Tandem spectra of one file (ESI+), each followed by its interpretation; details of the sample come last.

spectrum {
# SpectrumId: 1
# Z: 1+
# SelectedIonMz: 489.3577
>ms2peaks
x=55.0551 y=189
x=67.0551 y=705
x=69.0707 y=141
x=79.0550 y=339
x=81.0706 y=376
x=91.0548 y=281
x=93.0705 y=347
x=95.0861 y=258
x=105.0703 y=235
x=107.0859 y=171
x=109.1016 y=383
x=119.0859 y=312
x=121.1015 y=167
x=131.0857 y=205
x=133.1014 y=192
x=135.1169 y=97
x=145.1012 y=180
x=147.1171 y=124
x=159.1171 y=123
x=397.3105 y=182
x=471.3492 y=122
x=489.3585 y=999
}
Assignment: Composition C30H49O5+; not identified further. Estimated probability 1.00. Collision energy 27.5.
Annotated peaks: m/z 55.0551 C4H7+ | m/z 67.0551 C5H7+ | m/z 69.0707 C5H9+ | m/z 79.0550 C6H7+ | m/z 81.0706 C6H9+ | m/z 91.0548 C7H7+ | m/z 93.0705 C7H9+ | m/z 95.0861 C7H11+ | m/z 105.0703 C8H9+ | m/z 107.0859 C8H11+ | m/z 109.1016 C8H13+ | m/z 119.0859 C9H11+ | m/z 121.1015 C9H13+ | m/z 131.0857 C10H11+ | m/z 133.1014 C10H13+ | m/z 135.1169 C10H15+ | m/z 145.1012 C11H13+ | m/z 147.1171 C11H15+ | m/z 159.1171 C12H15+ | m/z 397.3105 C27H41O2+ (loss of C3H8O3) | m/z 471.3492 C30H47O4+ (loss of H2O) | m/z 489.3585 C30H49O5+ precursor

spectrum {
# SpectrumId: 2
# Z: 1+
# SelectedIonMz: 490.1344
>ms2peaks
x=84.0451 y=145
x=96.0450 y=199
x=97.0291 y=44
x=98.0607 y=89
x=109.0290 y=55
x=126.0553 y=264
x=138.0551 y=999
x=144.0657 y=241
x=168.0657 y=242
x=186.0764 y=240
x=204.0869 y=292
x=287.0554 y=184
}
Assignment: Ion C23H24NO11+, likely [M+H]+ of C23H23NO11; structure open. Estimated probability 0.99. Collision energy 27.5.
Annotated peaks: m/z 84.0451 C4H6NO+ | m/z 96.0450 C5H6NO+ | m/z 97.0291 C5H5O2+ | m/z 98.0607 C5H8NO+ | m/z 109.0290 C6H5O2+ | m/z 126.0553 C6H8NO2+ | m/z 138.0551 C7H8NO2+ | m/z 144.0657 C6H10NO3+ | m/z 168.0657 C8H10NO3+ | m/z 186.0764 C8H12NO4+ | m/z 204.0869 C8H14NO5+ | m/z 287.0554 C15H11O6+

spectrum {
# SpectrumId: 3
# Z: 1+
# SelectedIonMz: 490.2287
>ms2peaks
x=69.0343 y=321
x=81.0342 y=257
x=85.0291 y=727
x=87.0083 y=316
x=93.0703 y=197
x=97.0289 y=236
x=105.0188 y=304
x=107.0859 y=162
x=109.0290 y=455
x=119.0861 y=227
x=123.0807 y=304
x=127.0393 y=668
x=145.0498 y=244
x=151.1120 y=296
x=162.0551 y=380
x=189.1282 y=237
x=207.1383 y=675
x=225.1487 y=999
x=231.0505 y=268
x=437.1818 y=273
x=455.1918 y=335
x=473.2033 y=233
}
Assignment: Composition C22H36NO11+; not identified further. Estimated probability 1.00. Collision energy 27.5.
Annotated peaks: m/z 69.0343 C4H5O+ | m/z 81.0342 C5H5O+ | m/z 85.0291 C4H5O2+ | m/z 87.0083 C3H3O3+ | m/z 93.0703 C7H9+ | m/z 97.0289 C5H5O2+ | m/z 105.0188 C3H5O4+ | m/z 107.0859 C8H11+ | m/z 109.0290 C6H5O2+ | m/z 119.0861 C9H11+ | m/z 123.0807 C8H11O+ | m/z 127.0393 C6H7O3+ | m/z 145.0498 C6H9O4+ | m/z 151.1120 C10H15O+ | m/z 162.0551 C9H8NO2+ | m/z 189.1282 C13H17O+ | m/z 207.1383 C13H19O2+ | m/z 225.1487 C13H21O3+ | m/z 231.0505 C9H11O7+ | m/z 437.1818 C22H29O9+ (loss of 2 H2O + NH3) | m/z 455.1918 C22H31O10+ (loss of H2O + NH3) | m/z 473.2033 C22H33O11+ (loss of NH3)

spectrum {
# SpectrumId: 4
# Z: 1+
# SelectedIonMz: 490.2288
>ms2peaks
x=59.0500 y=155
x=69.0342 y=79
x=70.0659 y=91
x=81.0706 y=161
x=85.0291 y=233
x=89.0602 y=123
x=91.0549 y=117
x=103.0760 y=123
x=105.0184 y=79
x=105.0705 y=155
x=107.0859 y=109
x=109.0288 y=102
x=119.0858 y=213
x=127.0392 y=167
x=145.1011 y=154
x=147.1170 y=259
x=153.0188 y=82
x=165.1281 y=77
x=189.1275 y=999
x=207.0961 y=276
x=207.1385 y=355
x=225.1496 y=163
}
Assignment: Ion C22H36NO11+, likely [M+NH4]+ of C22H32O11; structure open. Estimated probability 0.93. Collision energy 27.5.
Annotated peaks: m/z 59.0500 C3H7O+ | m/z 69.0342 C4H5O+ | m/z 81.0706 C6H9+ | m/z 85.0291 C4H5O2+ | m/z 89.0602 C4H9O2+ | m/z 91.0549 C7H7+ | m/z 103.0760 C5H11O2+ | m/z 105.0184 C3H5O4+ | m/z 105.0705 C8H9+ | m/z 107.0859 C8H11+ | m/z 109.0288 C6H5O2+ | m/z 119.0858 C9H11+ | m/z 127.0392 C6H7O3+ | m/z 145.1011 C11H13+ | m/z 147.1170 C11H15+ | m/z 153.0188 C7H5O4+ | m/z 165.1281 C11H17O+ | m/z 189.1275 C13H17O+ | m/z 207.1385 C13H19O2+ | m/z 225.1496 C13H21O3+

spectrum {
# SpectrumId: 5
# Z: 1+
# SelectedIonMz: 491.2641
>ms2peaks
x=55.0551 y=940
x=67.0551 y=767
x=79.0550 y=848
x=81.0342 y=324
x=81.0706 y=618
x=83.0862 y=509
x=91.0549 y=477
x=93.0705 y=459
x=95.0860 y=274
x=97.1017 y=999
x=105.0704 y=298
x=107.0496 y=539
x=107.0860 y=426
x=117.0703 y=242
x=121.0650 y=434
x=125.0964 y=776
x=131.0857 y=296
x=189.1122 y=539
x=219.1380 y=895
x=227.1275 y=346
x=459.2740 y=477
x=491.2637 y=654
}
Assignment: Composition C27H39O8+; not identified further. Estimated probability 0.93. Collision energy 27.5.
Annotated peaks: m/z 55.0551 C4H7+ | m/z 67.0551 C5H7+ | m/z 79.0550 C6H7+ | m/z 81.0342 C5H5O+ | m/z 81.0706 C6H9+ | m/z 83.0862 C6H11+ | m/z 91.0549 C7H7+ | m/z 93.0705 C7H9+ | m/z 95.0860 C7H11+ | m/z 97.1017 C7H13+ | m/z 105.0704 C8H9+ | m/z 107.0496 C7H7O+ | m/z 107.0860 C8H11+ | m/z 117.0703 C9H9+ | m/z 121.0650 C8H9O+ | m/z 125.0964 C8H13O+ | m/z 131.0857 C10H11+ | m/z 189.1122 C9H17O4+ | m/z 219.1380 C14H19O2+ | m/z 227.1275 C12H19O4+ | m/z 491.2637 C27H39O8+ precursor

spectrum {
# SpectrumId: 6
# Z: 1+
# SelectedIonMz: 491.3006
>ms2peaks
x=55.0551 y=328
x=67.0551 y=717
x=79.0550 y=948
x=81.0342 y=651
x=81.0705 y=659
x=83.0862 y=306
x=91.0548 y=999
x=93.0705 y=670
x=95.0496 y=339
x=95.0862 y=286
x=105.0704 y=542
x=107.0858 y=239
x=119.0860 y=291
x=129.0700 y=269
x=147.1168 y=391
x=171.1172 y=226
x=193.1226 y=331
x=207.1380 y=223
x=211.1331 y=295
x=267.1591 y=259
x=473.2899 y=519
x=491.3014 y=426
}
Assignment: Composition C28H43O7+; not identified further. Estimated probability 0.93. Collision energy 27.5.
Annotated peaks: m/z 55.0551 C4H7+ | m/z 67.0551 C5H7+ | m/z 79.0550 C6H7+ | m/z 81.0342 C5H5O+ | m/z 81.0705 C6H9+ | m/z 83.0862 C6H11+ | m/z 91.0548 C7H7+ | m/z 93.0705 C7H9+ | m/z 95.0496 C6H7O+ | m/z 95.0862 C7H11+ | m/z 105.0704 C8H9+ | m/z 107.0858 C8H11+ | m/z 119.0860 C9H11+ | m/z 129.0700 C10H9+ | m/z 147.1168 C11H15+ | m/z 171.1172 C13H15+ | m/z 193.1226 C12H17O2+ | m/z 207.1380 C13H19O2+ | m/z 211.1331 C12H19O3+ | m/z 267.1591 C15H23O4+ | m/z 473.2899 C28H41O6+ (loss of H2O) | m/z 491.3014 C28H43O7+ precursor

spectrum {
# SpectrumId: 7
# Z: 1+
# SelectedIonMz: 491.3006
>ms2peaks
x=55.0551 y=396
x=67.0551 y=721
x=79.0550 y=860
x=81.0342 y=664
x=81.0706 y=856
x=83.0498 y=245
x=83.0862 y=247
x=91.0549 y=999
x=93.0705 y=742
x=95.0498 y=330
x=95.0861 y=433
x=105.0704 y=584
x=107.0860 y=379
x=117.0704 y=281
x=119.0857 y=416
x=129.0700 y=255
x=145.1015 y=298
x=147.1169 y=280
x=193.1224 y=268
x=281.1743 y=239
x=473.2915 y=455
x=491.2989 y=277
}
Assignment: Composition C28H43O7+; not identified further. Estimated probability 0.93. Collision energy 27.5.
Annotated peaks: m/z 55.0551 C4H7+ | m/z 67.0551 C5H7+ | m/z 79.0550 C6H7+ | m/z 81.0342 C5H5O+ | m/z 81.0706 C6H9+ | m/z 83.0498 C5H7O+ | m/z 83.0862 C6H11+ | m/z 91.0549 C7H7+ | m/z 93.0705 C7H9+ | m/z 95.0498 C6H7O+ | m/z 95.0861 C7H11+ | m/z 105.0704 C8H9+ | m/z 107.0860 C8H11+ | m/z 117.0704 C9H9+ | m/z 119.0857 C9H11+ | m/z 129.0700 C10H9+ | m/z 145.1015 C11H13+ | m/z 147.1169 C11H15+ | m/z 193.1224 C12H17O2+ | m/z 281.1743 C16H25O4+ | m/z 473.2915 C28H41O6+ (loss of H2O) | m/z 491.2989 C28H43O7+ precursor

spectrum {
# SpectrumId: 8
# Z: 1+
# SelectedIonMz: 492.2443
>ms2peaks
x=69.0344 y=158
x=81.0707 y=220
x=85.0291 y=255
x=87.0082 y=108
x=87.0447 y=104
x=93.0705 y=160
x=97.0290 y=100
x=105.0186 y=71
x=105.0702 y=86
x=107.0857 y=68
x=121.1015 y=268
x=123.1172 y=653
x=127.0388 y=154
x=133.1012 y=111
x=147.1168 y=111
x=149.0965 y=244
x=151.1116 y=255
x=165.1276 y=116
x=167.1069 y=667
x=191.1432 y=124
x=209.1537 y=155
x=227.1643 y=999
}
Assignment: Ion C22H38NO11+, likely [M+NH4]+ of C22H34O11; structure open. Estimated probability 0.99. Collision energy 27.5.
Annotated peaks: m/z 69.0344 C4H5O+ | m/z 81.0707 C6H9+ | m/z 85.0291 C4H5O2+ | m/z 87.0082 C3H3O3+ | m/z 87.0447 C4H7O2+ | m/z 93.0705 C7H9+ | m/z 97.0290 C5H5O2+ | m/z 105.0186 C3H5O4+ | m/z 105.0702 C8H9+ | m/z 107.0857 C8H11+ | m/z 121.1015 C9H13+ | m/z 123.1172 C9H15+ | m/z 127.0388 C6H7O3+ | m/z 133.1012 C10H13+ | m/z 147.1168 C11H15+ | m/z 149.0965 C10H13O+ | m/z 151.1116 C10H15O+ | m/z 165.1276 C11H17O+ | m/z 167.1069 C10H15O2+ | m/z 191.1432 C13H19O+ | m/z 209.1537 C13H21O2+ | m/z 227.1643 C13H23O3+

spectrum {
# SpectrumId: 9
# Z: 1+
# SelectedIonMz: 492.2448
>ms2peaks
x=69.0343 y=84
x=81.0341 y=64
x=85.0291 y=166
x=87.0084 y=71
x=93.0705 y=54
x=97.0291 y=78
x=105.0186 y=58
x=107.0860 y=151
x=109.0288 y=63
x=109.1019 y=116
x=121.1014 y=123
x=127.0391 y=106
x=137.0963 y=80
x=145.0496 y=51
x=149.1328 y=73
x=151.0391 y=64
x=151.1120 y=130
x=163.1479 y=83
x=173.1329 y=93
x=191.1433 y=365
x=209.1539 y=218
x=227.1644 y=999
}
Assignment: Ion C22H38NO11+, likely [M+NH4]+ of C22H34O11; structure open. Estimated probability 0.94. Collision energy 27.5.
Annotated peaks: m/z 69.0343 C4H5O+ | m/z 81.0341 C5H5O+ | m/z 85.0291 C4H5O2+ | m/z 87.0084 C3H3O3+ | m/z 93.0705 C7H9+ | m/z 97.0291 C5H5O2+ | m/z 105.0186 C3H5O4+ | m/z 107.0860 C8H11+ | m/z 109.0288 C6H5O2+ | m/z 109.1019 C8H13+ | m/z 121.1014 C9H13+ | m/z 127.0391 C6H7O3+ | m/z 137.0963 C9H13O+ | m/z 145.0496 C6H9O4+ | m/z 149.1328 C11H17+ | m/z 151.0391 C8H7O3+ | m/z 151.1120 C10H15O+ | m/z 163.1479 C12H19+ | m/z 173.1329 C13H17+ | m/z 191.1433 C13H19O+ | m/z 209.1539 C13H21O2+ | m/z 227.1644 C13H23O3+

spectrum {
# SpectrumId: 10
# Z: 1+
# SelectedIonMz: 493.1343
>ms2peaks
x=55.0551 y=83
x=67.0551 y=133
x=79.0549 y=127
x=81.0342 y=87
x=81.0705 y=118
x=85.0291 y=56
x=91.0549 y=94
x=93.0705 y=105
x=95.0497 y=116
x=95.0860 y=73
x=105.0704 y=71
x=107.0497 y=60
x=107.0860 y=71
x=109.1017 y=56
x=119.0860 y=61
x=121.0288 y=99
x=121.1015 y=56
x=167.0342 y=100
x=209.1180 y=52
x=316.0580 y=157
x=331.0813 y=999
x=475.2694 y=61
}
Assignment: Composition C23H25O12+; not identified further. Likely class: Flavonoids. Estimated probability 1.00. Collision energy 27.5.
Annotated peaks: m/z 55.0551 C4H7+ | m/z 67.0551 C5H7+ | m/z 79.0549 C6H7+ | m/z 81.0342 C5H5O+ | m/z 81.0705 C6H9+ | m/z 85.0291 C4H5O2+ | m/z 91.0549 C7H7+ | m/z 93.0705 C7H9+ | m/z 95.0497 C6H7O+ | m/z 95.0860 C7H11+ | m/z 105.0704 C8H9+ | m/z 107.0497 C7H7O+ | m/z 107.0860 C8H11+ | m/z 109.1017 C8H13+ | m/z 119.0860 C9H11+ | m/z 121.0288 C7H5O2+ | m/z 121.1015 C9H13+ | m/z 167.0342 C8H7O4+ | m/z 209.1180 C12H17O3+ | m/z 316.0580 C16H12O7+• | m/z 331.0813 C17H15O7+ (loss of C6H10O5)

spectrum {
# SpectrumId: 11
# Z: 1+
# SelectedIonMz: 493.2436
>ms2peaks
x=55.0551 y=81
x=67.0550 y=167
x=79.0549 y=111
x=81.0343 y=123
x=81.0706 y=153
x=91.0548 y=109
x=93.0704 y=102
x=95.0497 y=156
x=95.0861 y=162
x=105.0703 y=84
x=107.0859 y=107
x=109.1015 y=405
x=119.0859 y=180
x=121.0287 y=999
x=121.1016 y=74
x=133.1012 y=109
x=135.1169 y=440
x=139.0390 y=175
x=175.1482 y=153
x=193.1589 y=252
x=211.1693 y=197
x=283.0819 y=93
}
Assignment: Level 3: related to the [M+H]+ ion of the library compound, CC1=CC(=O)CC(C)(C)C1CCC(C)OC1OC(COC(=O)c2cc(O)c(O)c(O)c2)C(O)C(O)C1O, with -O2 (-31.9898 Da). Likely C26H36O9, observed as [M+H]+. Probably two oxygens fewer; the site is not known. The link is tentative. Collision energy 27.5.
Annotated peaks: m/z 55.0551 C4H7+ | m/z 67.0550 C5H7+ | m/z 79.0549 C6H7+ | m/z 81.0343 C5H5O+ | m/z 81.0706 C6H9+ | m/z 91.0548 C7H7+ | m/z 93.0704 C7H9+ | m/z 95.0497 C6H7O+ | m/z 95.0861 C7H11+ | m/z 105.0703 C8H9+ | m/z 107.0859 C8H11+ | m/z 109.1015 C8H13+ | m/z 119.0859 C9H11+ | m/z 121.0287 C7H5O2+ | m/z 121.1016 C9H13+ | m/z 133.1012 C10H13+ | m/z 135.1169 C10H15+ | m/z 139.0390 C7H7O3+ | m/z 175.1482 C13H19+ | m/z 193.1589 C13H21O+

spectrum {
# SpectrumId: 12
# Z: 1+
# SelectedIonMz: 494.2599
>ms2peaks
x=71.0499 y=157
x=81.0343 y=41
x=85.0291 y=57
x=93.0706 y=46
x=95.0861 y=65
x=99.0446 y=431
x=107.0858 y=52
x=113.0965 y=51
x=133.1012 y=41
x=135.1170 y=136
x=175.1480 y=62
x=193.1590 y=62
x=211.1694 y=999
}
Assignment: Ion C22H40NO11+, likely [M+NH4]+ of C22H36O11; structure open. Estimated probability 0.97. Collision energy 27.5.
Annotated peaks: m/z 71.0499 C4H7O+ | m/z 81.0343 C5H5O+ | m/z 85.0291 C4H5O2+ | m/z 93.0706 C7H9+ | m/z 95.0861 C7H11+ | m/z 99.0446 C5H7O2+ | m/z 107.0858 C8H11+ | m/z 113.0965 C7H13O+ | m/z 133.1012 C10H13+ | m/z 135.1170 C10H15+ | m/z 175.1480 C13H19+ | m/z 193.1590 C13H21O+ | m/z 211.1694 C13H23O2+

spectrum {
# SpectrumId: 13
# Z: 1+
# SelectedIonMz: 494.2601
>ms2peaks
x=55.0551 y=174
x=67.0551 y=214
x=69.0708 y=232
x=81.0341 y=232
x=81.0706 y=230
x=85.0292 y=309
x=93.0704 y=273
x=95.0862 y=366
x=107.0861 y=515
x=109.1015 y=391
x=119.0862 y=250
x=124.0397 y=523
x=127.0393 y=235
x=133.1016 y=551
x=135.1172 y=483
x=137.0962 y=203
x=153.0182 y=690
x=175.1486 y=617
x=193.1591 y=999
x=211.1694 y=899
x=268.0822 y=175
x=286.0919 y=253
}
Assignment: Composition C22H40NO11+; not identified further. Estimated probability 0.97. Collision energy 27.5.
Annotated peaks: m/z 55.0551 C4H7+ | m/z 67.0551 C5H7+ | m/z 69.0708 C5H9+ | m/z 81.0341 C5H5O+ | m/z 81.0706 C6H9+ | m/z 85.0292 C4H5O2+ | m/z 93.0704 C7H9+ | m/z 95.0862 C7H11+ | m/z 107.0861 C8H11+ | m/z 109.1015 C8H13+ | m/z 119.0862 C9H11+ | m/z 127.0393 C6H7O3+ | m/z 133.1016 C10H13+ | m/z 135.1172 C10H15+ | m/z 137.0962 C9H13O+ | m/z 153.0182 C7H5O4+ | m/z 175.1486 C13H19+ | m/z 193.1591 C13H21O+ | m/z 211.1694 C13H23O2+ | m/z 268.0822 C12H14NO6+

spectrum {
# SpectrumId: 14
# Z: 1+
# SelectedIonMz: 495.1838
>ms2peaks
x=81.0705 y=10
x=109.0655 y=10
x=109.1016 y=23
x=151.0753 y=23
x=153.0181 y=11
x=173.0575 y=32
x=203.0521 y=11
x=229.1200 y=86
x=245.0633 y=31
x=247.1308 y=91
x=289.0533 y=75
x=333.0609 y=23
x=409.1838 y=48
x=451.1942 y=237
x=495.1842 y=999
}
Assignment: Ion C22H32NaO11+, likely [M+Na]+ of C22H32O11; structure open. Estimated probability 0.94. Collision energy 27.5.
Annotated peaks: m/z 81.0705 C6H9+ | m/z 109.0655 C7H9O+ | m/z 109.1016 C8H13+ | m/z 151.0753 C9H11O2+ | m/z 153.0181 C7H5O4+ | m/z 173.0575 C9H10NaO2+ | m/z 203.0521 C6H12NaO6+ | m/z 229.1200 C13H18NaO2+ | m/z 245.0633 C8H14NaO7+ | m/z 247.1308 C13H20NaO3+ | m/z 289.0533 C9H14NaO9+ | m/z 409.1838 C19H30NaO8+ (loss of C3H2O3) | m/z 451.1942 C21H32NaO9+ (loss of CO2) | m/z 495.1842 C22H32NaO11+ precursor

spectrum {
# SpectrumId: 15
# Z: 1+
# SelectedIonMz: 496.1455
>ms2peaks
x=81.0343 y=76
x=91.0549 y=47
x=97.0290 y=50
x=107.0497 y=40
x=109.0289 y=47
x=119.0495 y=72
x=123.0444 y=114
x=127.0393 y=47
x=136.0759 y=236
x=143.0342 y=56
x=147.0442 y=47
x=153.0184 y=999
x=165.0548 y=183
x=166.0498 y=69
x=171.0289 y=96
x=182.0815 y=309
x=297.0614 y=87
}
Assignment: Composition C22H26NO12+; not identified further. Likely class: Carboxylic acids and derivatives. Estimated probability 1.00. Collision energy 27.5.
Annotated peaks: m/z 81.0343 C5H5O+ | m/z 91.0549 C7H7+ | m/z 97.0290 C5H5O2+ | m/z 107.0497 C7H7O+ | m/z 109.0289 C6H5O2+ | m/z 119.0495 C8H7O+ | m/z 123.0444 C7H7O2+ | m/z 127.0393 C6H7O3+ | m/z 136.0759 C8H10NO+ | m/z 143.0342 C6H7O4+ | m/z 147.0442 C9H7O2+ | m/z 153.0184 C7H5O4+ | m/z 165.0548 C9H9O3+ | m/z 166.0498 C8H8NO3+ | m/z 171.0289 C7H7O5+ | m/z 182.0815 C9H12NO3+ | m/z 297.0614 C13H13O8+ (loss of C9H13NO4)

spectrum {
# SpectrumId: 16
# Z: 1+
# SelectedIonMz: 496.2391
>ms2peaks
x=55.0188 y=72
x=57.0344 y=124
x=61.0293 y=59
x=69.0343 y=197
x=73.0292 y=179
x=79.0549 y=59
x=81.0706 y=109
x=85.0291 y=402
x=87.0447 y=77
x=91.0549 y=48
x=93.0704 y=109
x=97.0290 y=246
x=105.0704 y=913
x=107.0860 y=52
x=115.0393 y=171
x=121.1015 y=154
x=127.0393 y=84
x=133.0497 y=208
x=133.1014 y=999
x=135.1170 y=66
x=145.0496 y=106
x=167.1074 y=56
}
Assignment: Ion C21H38NO12+, likely [M+NH4]+ of C21H34O12; structure open. Estimated probability 0.99. Collision energy 27.5.
Annotated peaks: m/z 55.0188 C3H3O+ | m/z 57.0344 C3H5O+ | m/z 61.0293 C2H5O2+ | m/z 69.0343 C4H5O+ | m/z 73.0292 C3H5O2+ | m/z 79.0549 C6H7+ | m/z 81.0706 C6H9+ | m/z 85.0291 C4H5O2+ | m/z 87.0447 C4H7O2+ | m/z 91.0549 C7H7+ | m/z 93.0704 C7H9+ | m/z 97.0290 C5H5O2+ | m/z 105.0704 C8H9+ | m/z 107.0860 C8H11+ | m/z 115.0393 C5H7O3+ | m/z 121.1015 C9H13+ | m/z 127.0393 C6H7O3+ | m/z 133.0497 C5H9O4+ | m/z 133.1014 C10H13+ | m/z 135.1170 C10H15+ | m/z 145.0496 C6H9O4+ | m/z 167.1074 C10H15O2+

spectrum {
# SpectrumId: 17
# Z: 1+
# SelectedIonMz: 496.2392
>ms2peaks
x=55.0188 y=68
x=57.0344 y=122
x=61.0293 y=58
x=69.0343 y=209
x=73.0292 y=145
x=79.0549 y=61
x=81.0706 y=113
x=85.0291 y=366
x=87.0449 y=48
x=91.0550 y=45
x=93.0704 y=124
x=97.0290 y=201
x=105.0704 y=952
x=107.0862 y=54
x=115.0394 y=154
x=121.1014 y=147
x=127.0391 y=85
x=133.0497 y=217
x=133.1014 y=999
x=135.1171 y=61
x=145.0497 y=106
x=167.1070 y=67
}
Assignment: Ion C21H38NO12+, likely [M+NH4]+ of C21H34O12; structure open. Estimated probability 0.98. Collision energy 27.5.
Annotated peaks: m/z 55.0188 C3H3O+ | m/z 57.0344 C3H5O+ | m/z 61.0293 C2H5O2+ | m/z 69.0343 C4H5O+ | m/z 73.0292 C3H5O2+ | m/z 79.0549 C6H7+ | m/z 81.0706 C6H9+ | m/z 85.0291 C4H5O2+ | m/z 87.0449 C4H7O2+ | m/z 91.0550 C7H7+ | m/z 93.0704 C7H9+ | m/z 97.0290 C5H5O2+ | m/z 105.0704 C8H9+ | m/z 107.0862 C8H11+ | m/z 115.0394 C5H7O3+ | m/z 121.1014 C9H13+ | m/z 127.0391 C6H7O3+ | m/z 133.0497 C5H9O4+ | m/z 133.1014 C10H13+ | m/z 135.1171 C10H15+ | m/z 145.0497 C6H9O4+ | m/z 167.1070 C10H15O2+

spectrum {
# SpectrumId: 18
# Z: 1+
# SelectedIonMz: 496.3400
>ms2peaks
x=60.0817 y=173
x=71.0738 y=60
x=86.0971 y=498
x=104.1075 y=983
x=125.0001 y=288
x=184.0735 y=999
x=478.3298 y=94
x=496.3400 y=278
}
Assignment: LPC 16:0, C24H50NO7P, [M+H]+; lysophosphatidylcholine by its class-specific fragments. Collision energy 27.5.
Annotated peaks: m/z 60.0817 C3H10N+ | m/z 86.0971 C5H12N+ | m/z 104.1075 C5H14NO+ | m/z 125.0001 C2H6O4P+ | m/z 184.0735 C5H15NO4P+ | m/z 478.3298 C24H49NO6P+ (loss of H2O) | m/z 496.3400 C24H51NO7P+ precursor

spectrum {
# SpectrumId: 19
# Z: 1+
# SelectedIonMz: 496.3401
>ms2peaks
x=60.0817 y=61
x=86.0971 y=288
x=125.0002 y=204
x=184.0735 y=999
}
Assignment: [M+H]+ of LPC 16:0, C24H50NO7P (rule-based lipid annotation). The spectrum gives chain length, not branching or attachment site. Collision energy 27.5.
Annotated peaks: m/z 60.0817 C3H10N+ | m/z 86.0971 C5H12N+ | m/z 125.0002 C2H6O4P+ | m/z 184.0735 C5H15NO4P+

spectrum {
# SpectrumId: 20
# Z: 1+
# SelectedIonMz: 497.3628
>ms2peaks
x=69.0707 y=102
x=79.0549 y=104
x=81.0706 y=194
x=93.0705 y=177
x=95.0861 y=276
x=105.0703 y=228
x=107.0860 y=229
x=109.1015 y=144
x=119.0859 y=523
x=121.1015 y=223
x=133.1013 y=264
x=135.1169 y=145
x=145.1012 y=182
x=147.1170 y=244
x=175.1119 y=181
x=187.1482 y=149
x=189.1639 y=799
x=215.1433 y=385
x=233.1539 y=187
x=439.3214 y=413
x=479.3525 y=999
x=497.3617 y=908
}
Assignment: Composition C32H49O4+; not identified further. Estimated probability 0.95. Collision energy 27.5.
Annotated peaks: m/z 69.0707 C5H9+ | m/z 79.0549 C6H7+ | m/z 81.0706 C6H9+ | m/z 93.0705 C7H9+ | m/z 95.0861 C7H11+ | m/z 105.0703 C8H9+ | m/z 107.0860 C8H11+ | m/z 109.1015 C8H13+ | m/z 119.0859 C9H11+ | m/z 121.1015 C9H13+ | m/z 133.1013 C10H13+ | m/z 135.1169 C10H15+ | m/z 145.1012 C11H13+ | m/z 147.1170 C11H15+ | m/z 175.1119 C12H15O+ | m/z 187.1482 C14H19+ | m/z 189.1639 C14H21+ | m/z 215.1433 C15H19O+ | m/z 233.1539 C15H21O2+ | m/z 439.3214 C29H43O3+ (loss of C3H6O) | m/z 479.3525 C32H47O3+ (loss of H2O) | m/z 497.3617 C32H49O4+ precursor

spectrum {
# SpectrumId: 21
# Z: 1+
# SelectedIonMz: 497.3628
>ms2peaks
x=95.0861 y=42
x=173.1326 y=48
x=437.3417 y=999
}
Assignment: Composition C32H49O4+; not identified further. Estimated probability 1.00. Collision energy 27.5.
Annotated peaks: m/z 95.0861 C7H11+ | m/z 173.1326 C13H17+ | m/z 437.3417 C30H45O2+ (loss of C2H4O2)

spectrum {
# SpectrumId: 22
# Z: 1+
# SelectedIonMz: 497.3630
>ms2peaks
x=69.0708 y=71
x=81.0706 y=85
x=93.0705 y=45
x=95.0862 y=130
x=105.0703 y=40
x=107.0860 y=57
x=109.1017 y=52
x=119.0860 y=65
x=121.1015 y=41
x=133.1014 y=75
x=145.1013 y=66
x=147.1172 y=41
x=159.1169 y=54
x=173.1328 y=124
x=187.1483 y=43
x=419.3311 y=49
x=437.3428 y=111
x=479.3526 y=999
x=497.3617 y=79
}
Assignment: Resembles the [M+H]+ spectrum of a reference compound (CC(=O)OC1CCC2(C)C3=C(CCC2C1(C)C)C1(C)CCC2(C)C(C(C)C)CCC2C1(C)C(=O)C3, m/z 483.3833); the precursor differs by +O -H2. So [M+H]+ of C32H48O4. The scaffold is a hypothesis. Collision energy 27.5.
Annotated peaks: m/z 69.0708 C5H9+ | m/z 81.0706 C6H9+ | m/z 93.0705 C7H9+ | m/z 95.0862 C7H11+ | m/z 105.0703 C8H9+ | m/z 107.0860 C8H11+ | m/z 109.1017 C8H13+ | m/z 119.0860 C9H11+ | m/z 121.1015 C9H13+ | m/z 133.1014 C10H13+ | m/z 145.1013 C11H13+ | m/z 147.1172 C11H15+ | m/z 159.1169 C12H15+ | m/z 173.1328 C13H17+ | m/z 187.1483 C14H19+ | m/z 419.3311 C30H43O+ (loss of C2H6O3) | m/z 437.3428 C30H45O2+ (loss of C2H4O2) | m/z 479.3526 C32H47O3+ (loss of H2O) | m/z 497.3617 C32H49O4+ precursor

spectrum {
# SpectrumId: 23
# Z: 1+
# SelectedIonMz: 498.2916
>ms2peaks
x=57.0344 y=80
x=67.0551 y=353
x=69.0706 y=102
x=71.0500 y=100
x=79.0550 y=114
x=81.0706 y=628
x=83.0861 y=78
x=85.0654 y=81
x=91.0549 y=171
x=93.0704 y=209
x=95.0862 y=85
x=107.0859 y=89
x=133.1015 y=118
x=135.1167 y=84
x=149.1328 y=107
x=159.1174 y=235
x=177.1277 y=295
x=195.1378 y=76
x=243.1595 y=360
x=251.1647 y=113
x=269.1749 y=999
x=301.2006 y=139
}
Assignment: Ion C22H44NO11+, likely [M+NH4]+ of C22H40O11; structure open. Estimated probability 0.96. Collision energy 27.5.
Annotated peaks: m/z 57.0344 C3H5O+ | m/z 67.0551 C5H7+ | m/z 69.0706 C5H9+ | m/z 71.0500 C4H7O+ | m/z 79.0550 C6H7+ | m/z 81.0706 C6H9+ | m/z 83.0861 C6H11+ | m/z 85.0654 C5H9O+ | m/z 91.0549 C7H7+ | m/z 93.0704 C7H9+ | m/z 95.0862 C7H11+ | m/z 107.0859 C8H11+ | m/z 133.1015 C10H13+ | m/z 135.1167 C10H15+ | m/z 149.1328 C11H17+ | m/z 159.1174 C12H15+ | m/z 177.1277 C12H17O+ | m/z 195.1378 C12H19O2+ | m/z 243.1595 C13H23O4+ | m/z 251.1647 C15H23O3+ | m/z 269.1749 C15H25O4+ | m/z 301.2006 C16H29O5+ (loss of C6H15NO6)

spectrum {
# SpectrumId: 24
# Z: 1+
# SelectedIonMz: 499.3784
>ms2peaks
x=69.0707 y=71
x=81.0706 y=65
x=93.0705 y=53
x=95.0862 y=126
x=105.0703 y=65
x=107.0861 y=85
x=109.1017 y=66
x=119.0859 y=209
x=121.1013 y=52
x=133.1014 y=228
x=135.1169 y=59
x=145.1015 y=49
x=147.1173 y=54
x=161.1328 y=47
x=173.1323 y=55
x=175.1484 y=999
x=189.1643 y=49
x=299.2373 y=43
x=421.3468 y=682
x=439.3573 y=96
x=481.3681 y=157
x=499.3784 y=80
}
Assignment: Composition C32H51O4+; not identified further. Estimated probability 1.00. Collision energy 27.5.
Annotated peaks: m/z 69.0707 C5H9+ | m/z 81.0706 C6H9+ | m/z 93.0705 C7H9+ | m/z 95.0862 C7H11+ | m/z 105.0703 C8H9+ | m/z 107.0861 C8H11+ | m/z 109.1017 C8H13+ | m/z 119.0859 C9H11+ | m/z 121.1013 C9H13+ | m/z 133.1014 C10H13+ | m/z 135.1169 C10H15+ | m/z 145.1015 C11H13+ | m/z 147.1173 C11H15+ | m/z 161.1328 C12H17+ | m/z 173.1323 C13H17+ | m/z 175.1484 C13H19+ | m/z 189.1643 C14H21+ | m/z 299.2373 C21H31O+ | m/z 421.3468 C30H45O+ (loss of C2H6O3) | m/z 439.3573 C30H47O2+ (loss of C2H4O2) | m/z 481.3681 C32H49O3+ (loss of H2O) | m/z 499.3784 C32H51O4+ precursor

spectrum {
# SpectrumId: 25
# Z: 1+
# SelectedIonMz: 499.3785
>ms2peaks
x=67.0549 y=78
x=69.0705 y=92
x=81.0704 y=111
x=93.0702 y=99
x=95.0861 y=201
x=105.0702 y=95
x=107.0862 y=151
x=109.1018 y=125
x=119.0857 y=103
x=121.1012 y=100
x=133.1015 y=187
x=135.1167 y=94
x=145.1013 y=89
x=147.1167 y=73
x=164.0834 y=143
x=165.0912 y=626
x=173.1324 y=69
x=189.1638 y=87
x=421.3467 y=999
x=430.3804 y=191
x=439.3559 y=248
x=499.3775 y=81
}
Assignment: Composition C32H51O4+; not identified further. Likely class: Prenol lipids. Estimated probability 1.00. Collision energy 27.5.
Annotated peaks: m/z 67.0549 C5H7+ | m/z 69.0705 C5H9+ | m/z 81.0704 C6H9+ | m/z 93.0702 C7H9+ | m/z 95.0861 C7H11+ | m/z 105.0702 C8H9+ | m/z 107.0862 C8H11+ | m/z 109.1018 C8H13+ | m/z 119.0857 C9H11+ | m/z 121.1012 C9H13+ | m/z 133.1015 C10H13+ | m/z 135.1167 C10H15+ | m/z 145.1013 C11H13+ | m/z 147.1167 C11H15+ | m/z 164.0834 C10H12O2+• | m/z 165.0912 C10H13O2+ | m/z 173.1324 C13H17+ | m/z 189.1638 C14H21+ | m/z 421.3467 C30H45O+ (loss of C2H6O3) | m/z 430.3804 C29H50O2+• | m/z 499.3775 C32H51O4+ precursor

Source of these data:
Organism listed for the study: Toxicodendron succedaneum
MS platform: Q Exactive
Title: Reference metabolome of Toxicodendron succedaneum, several tissues, redundant spectra removed
